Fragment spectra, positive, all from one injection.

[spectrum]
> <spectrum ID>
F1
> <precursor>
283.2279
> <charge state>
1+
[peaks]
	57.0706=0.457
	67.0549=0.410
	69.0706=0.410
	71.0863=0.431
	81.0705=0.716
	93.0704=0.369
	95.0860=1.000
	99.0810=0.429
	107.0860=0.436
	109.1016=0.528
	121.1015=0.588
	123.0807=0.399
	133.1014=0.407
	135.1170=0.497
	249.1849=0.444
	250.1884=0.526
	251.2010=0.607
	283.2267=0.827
Composition C17H31O3+; not identified further. Confidence 0.99. Eluted at 642 s.
Fragment ions: 57.0706 C4H9+ | 67.0549 C5H7+ | 69.0706 C5H9+ | 71.0863 C5H11+ | 81.0705 C6H9+ | 93.0704 C7H9+ | 95.0860 C7H11+ | 99.0810 C6H11O+ | 107.0860 C8H11+ | 109.1016 C8H13+ | 121.1015 C9H13+ | 123.0807 C8H11O+ | 133.1014 C10H13+ | 135.1170 C10H15+ | 249.1849 C16H25O2+ | 251.2010 C16H27O2+ | 283.2267 C17H31O3+ precursor

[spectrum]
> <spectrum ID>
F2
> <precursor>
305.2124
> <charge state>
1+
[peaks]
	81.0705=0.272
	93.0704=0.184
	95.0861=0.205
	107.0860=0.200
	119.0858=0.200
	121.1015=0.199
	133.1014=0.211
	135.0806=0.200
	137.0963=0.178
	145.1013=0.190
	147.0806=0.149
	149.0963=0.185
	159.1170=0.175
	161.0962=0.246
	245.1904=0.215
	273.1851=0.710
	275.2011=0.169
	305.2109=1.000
Composition C19H29O3+; not identified further. Confidence 1.00. Eluted at 642 s.
Fragment ions: 81.0705 C6H9+ | 93.0704 C7H9+ | 95.0861 C7H11+ | 107.0860 C8H11+ | 119.0858 C9H11+ | 121.1015 C9H13+ | 133.1014 C10H13+ | 135.0806 C9H11O+ | 137.0963 C9H13O+ | 145.1013 C11H13+ | 147.0806 C10H11O+ | 149.0963 C10H13O+ | 159.1170 C12H15+ | 161.0962 C11H13O+ | 245.1904 C17H25O+ | 273.1851 C18H25O2+ | 275.2011 C18H27O2+ | 305.2109 C19H29O3+ precursor

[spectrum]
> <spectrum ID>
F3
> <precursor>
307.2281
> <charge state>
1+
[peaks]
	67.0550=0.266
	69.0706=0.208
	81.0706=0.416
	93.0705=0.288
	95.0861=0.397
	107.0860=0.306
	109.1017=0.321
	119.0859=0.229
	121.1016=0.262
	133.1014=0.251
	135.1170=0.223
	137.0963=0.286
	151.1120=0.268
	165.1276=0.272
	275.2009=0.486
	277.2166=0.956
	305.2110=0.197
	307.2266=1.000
Level 3: related to FA 18:3;O, with +C (+12.0000 Da). That gives C19H30O3 ([M+H]+). The link is tentative. Eluted at 643 s.
Fragment ions: 67.0550 C5H7+ | 69.0706 C5H9+ | 81.0706 C6H9+ | 93.0705 C7H9+ | 95.0861 C7H11+ | 107.0860 C8H11+ | 109.1017 C8H13+ | 119.0859 C9H11+ | 121.1016 C9H13+ | 133.1014 C10H13+ | 135.1170 C10H15+ | 137.0963 C9H13O+ | 151.1120 C10H15O+ | 165.1276 C11H17O+ | 277.2166 C18H29O2+ | 307.2266 C19H31O3+ precursor

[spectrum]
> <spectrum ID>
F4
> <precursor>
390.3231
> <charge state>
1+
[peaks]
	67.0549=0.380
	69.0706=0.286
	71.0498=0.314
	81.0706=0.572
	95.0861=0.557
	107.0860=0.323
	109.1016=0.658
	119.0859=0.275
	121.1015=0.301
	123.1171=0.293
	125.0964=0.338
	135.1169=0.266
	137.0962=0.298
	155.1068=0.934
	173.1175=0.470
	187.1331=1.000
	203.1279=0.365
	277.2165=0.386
Ion C21H44NO5+, likely [M+NH4]+ of C21H40O5; structure open. Confidence 0.92. Eluted at 643 s.
Fragment ions: 67.0549 C5H7+ | 69.0706 C5H9+ | 71.0498 C4H7O+ | 81.0706 C6H9+ | 95.0861 C7H11+ | 107.0860 C8H11+ | 109.1016 C8H13+ | 119.0859 C9H11+ | 121.1015 C9H13+ | 123.1171 C9H15+ | 125.0964 C8H13O+ | 135.1169 C10H15+ | 137.0962 C9H13O+ | 155.1068 C9H15O2+ | 173.1175 C9H17O3+ | 187.1331 C10H19O3+ | 203.1279 C10H19O4+ | 277.2165 C18H29O2+

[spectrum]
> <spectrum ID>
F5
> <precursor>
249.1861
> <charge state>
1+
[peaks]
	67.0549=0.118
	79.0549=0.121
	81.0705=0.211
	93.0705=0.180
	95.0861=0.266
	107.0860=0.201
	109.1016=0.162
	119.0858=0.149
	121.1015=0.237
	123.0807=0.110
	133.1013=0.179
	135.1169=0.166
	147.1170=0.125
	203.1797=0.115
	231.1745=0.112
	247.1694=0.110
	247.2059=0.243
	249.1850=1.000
Composition C16H25O2+; not identified further. Possibly formed in the source. Confidence 1.00. Eluted at 643 s.
Fragment ions: 67.0549 C5H7+ | 79.0549 C6H7+ | 81.0705 C6H9+ | 93.0705 C7H9+ | 95.0861 C7H11+ | 107.0860 C8H11+ | 109.1016 C8H13+ | 119.0858 C9H11+ | 121.1015 C9H13+ | 123.0807 C8H11O+ | 133.1013 C10H13+ | 135.1169 C10H15+ | 147.1170 C11H15+ | 203.1797 C15H23+ | 231.1745 C16H23O+ | 249.1850 C16H25O2+ precursor

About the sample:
Listed for the study as a whole: Synechococcus, environmental samples
Instrument: Q Exactive HF-X
Preparation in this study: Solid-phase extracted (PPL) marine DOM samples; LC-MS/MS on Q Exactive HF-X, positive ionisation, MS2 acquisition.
Method: positive mode, MS2, Q Exactive HF-X
Data set: DOM Interlab-LCMS 2021 - lab 18
Repository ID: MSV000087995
